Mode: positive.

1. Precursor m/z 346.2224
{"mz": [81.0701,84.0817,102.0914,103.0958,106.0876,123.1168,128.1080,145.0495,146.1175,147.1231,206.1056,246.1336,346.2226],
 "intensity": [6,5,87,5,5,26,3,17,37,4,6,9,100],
 "ann": ["C6H9+","C5H10N+","C5H12NO+","","","","","C6H9O4+","C7H16NO2+","","","C11H20NO5+","C17H32NO6+ (precursor)"]}
What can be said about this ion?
Ion C17H32NO6+, likely [M+H]+ of C17H31NO6; structure open. Confidence 0.95. Eluted at 1.3 min.
Chance of each structure for C17H31NO6 [M+H]+: CC1(C)CC(O)CC(C)(C)N1CCOCCOC(=O)CCC(=O)O (in silico) (0.15); other (0.85)

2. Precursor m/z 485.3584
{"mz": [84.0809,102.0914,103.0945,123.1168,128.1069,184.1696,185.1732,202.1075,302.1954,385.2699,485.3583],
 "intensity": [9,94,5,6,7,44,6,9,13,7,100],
 "ann": ["C5H10N+","C5H12NO+","","","C7H14NO+","C11H22NO+","","C9H16NO4+","C15H28NO5+","C20H37N2O5+","C26H49N2O6+ (precursor)"]}
Best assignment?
Ion C26H49N2O6+, likely [M+H]+ of C26H48N2O6; structure open. Class: Piperidines. Confidence 0.97. Eluted at 1.4 min.
Chance of each structure for C26H48N2O6 [M+H]+: CC1(C)CC(OC(=O)CCC(=O)OC2CC(C)(C)N(CCO)C(C)(C)C2)CC(C)(C)N1CCO (0.49); CCON1C(C)(C)CC(OC(=O)CCC(=O)OC2CC(C)(C)N(OCC)C(C)(C)C2)CC1(C)C (0.05); other (0.46)

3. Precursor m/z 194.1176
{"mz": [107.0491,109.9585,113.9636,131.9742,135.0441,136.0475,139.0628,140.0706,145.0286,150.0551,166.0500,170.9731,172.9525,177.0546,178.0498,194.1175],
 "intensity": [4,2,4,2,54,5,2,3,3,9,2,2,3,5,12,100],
 "ann": ["C7H7O+ (loss of C4H9NO)","","","","C8H7O2+ (loss of C3H9N)","","","C7H10NO2+ (loss of C4H6)","","C8H8NO2+ (loss of C3H8)","","","","","","C11H16NO2+ (precursor)"]}
What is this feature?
Composition C11H16NO2+; not identified further. Confidence 0.98. Eluted at 1.4 min.

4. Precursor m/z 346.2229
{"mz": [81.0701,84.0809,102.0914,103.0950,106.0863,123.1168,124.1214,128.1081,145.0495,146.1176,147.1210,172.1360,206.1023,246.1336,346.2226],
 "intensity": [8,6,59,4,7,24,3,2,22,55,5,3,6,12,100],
 "ann": ["C6H9+","C5H10N+","C5H12NO+","","C4H12NO2+","","","","C6H9O4+","C7H16NO2+","","","C8H16NO5+","C11H20NO5+","C17H32NO6+ (precursor)"]}
Annotation?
Ion C17H32NO6+, likely [M+H]+ of C17H31NO6; structure open. Confidence 0.95. Eluted at 1.4 min.
Chance of each structure for C17H31NO6 [M+H]+: CC1(C)CC(O)CC(C)(C)N1CCOCCOC(=O)CCC(=O)O (in silico) (0.15); other (0.85)

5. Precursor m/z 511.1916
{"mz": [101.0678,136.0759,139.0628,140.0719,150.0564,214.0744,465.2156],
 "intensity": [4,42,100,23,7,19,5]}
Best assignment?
Not annotated. Eluted at 1.4 min.

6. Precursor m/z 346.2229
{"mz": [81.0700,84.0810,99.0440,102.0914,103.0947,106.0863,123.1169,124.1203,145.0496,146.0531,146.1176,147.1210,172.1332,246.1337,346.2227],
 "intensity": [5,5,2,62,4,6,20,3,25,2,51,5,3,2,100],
 "ann": ["C6H9+","C5H10N+","","C5H12NO+","","C4H12NO2+","","","C6H9O4+","","C7H16NO2+","","C9H18NO2+","","C17H32NO6+ (precursor)"]}
What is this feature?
Ion C17H32NO6+, likely [M+H]+ of C17H31NO6; structure open. Confidence 0.95. Eluted at 1.5 min.
Chance of each structure for C17H31NO6 [M+H]+: CC1(C)CC(O)CC(C)(C)N1CCOCCOC(=O)CCC(=O)O (in silico) (0.15); other (0.85)

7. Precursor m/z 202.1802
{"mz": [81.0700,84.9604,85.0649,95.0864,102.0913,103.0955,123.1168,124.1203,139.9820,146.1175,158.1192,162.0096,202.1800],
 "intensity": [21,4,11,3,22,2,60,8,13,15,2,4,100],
 "ann": ["C6H9+","","C5H9O+","C7H11+","C5H12NO+","","","","","C7H16NO2+ (loss of C4H8)","","","C11H24NO2+ (precursor)"]}
Identity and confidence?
Composition C11H24NO2+; not identified further. Confidence 1.00. Eluted at 1.5 min.
Chance of each structure for C11H23NO2 [M+H]+: 4-Hydroxy-1-(2-hydroxyethyl)-2,2,6,6-tetramethylpiperidine, CC1(C)CC(O)CC(C)(C)N1CCO (0.13); other (0.87)

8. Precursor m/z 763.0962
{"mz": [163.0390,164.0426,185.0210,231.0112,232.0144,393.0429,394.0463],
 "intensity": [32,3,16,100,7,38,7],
 "ann": ["C9H7O3+","","C9H6NaO3+","C6H8NaO8+","","C15H14NaO11+",""]}
Best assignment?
Composition C30H28NaO22+; not identified further. Confidence 0.93. Eluted at 1.6 min.
Chance of each structure for C15H14O11 [2M+Na]+: 2-O-Caffeoylhydroxycitric acid, O=C(O)CC(O)(C(=O)O)C(OC(=O)C=Cc1ccc(O)c(O)c1)C(=O)O (0.30); other (0.70)

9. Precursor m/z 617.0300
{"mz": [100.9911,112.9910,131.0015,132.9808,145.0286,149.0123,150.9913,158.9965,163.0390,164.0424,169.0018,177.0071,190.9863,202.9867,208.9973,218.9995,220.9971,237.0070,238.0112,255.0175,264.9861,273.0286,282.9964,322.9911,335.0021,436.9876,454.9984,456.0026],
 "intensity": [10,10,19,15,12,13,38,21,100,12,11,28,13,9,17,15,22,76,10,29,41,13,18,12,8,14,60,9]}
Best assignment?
Unassigned. Eluted at 1.6 min.

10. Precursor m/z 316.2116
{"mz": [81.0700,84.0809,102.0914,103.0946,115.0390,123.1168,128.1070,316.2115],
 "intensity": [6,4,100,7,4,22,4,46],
 "ann": ["C6H9+","C5H10N+","C5H12NO+","","C5H7O3+","","","C16H30NO5+ (precursor)"]}
What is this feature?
Ion C16H30NO5+, likely [M+H]+ of C16H29NO5; structure open. Confidence 0.92. Eluted at 1.7 min.
Chance of each structure for C16H29NO5 [M+H]+: COC(=O)CCC(=O)OCCN1C(C)(C)CC(O)CC1(C)C (0.11); CC1(C)CC(OC(=O)CCCC(=O)O)CC(C)(C)N1CCO (in silico) (0.03); COC(=O)CCC(=O)OC1CC(C)(C)N(CCO)C(C)(C)C1 (in silico) (0.03); other (0.83)

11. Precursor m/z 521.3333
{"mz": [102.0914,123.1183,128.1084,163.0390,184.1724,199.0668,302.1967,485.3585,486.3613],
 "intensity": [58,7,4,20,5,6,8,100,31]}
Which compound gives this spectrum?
Not annotated. Eluted at 1.7 min.

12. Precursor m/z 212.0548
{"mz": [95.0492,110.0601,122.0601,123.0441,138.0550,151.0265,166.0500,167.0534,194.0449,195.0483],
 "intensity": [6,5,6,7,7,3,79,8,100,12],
 "ann": ["C6H7O+","C6H8NO+","C7H8NO+ (loss of C2H2O4)","C7H7O2+ (loss of C2H3NO3)","C7H8NO2+ (loss of C2H2O3)","","C8H8NO3+ (loss of CH2O2)","","C9H8NO4+ (loss of H2O)",""]}
Identity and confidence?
Composition C9H10NO5+; not identified further. Class: Benzoxazines. Confidence 1.00. Eluted at 1.8 min.

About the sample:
Organism: Zea mays
MS platform: Q-Exactive
Preparation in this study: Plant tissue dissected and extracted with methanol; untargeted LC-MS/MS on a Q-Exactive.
Extract: methanol
Material: corn plant tissue
Treatment: untreated control
Data set: Corn-Bacillus Interaction V
Keywords: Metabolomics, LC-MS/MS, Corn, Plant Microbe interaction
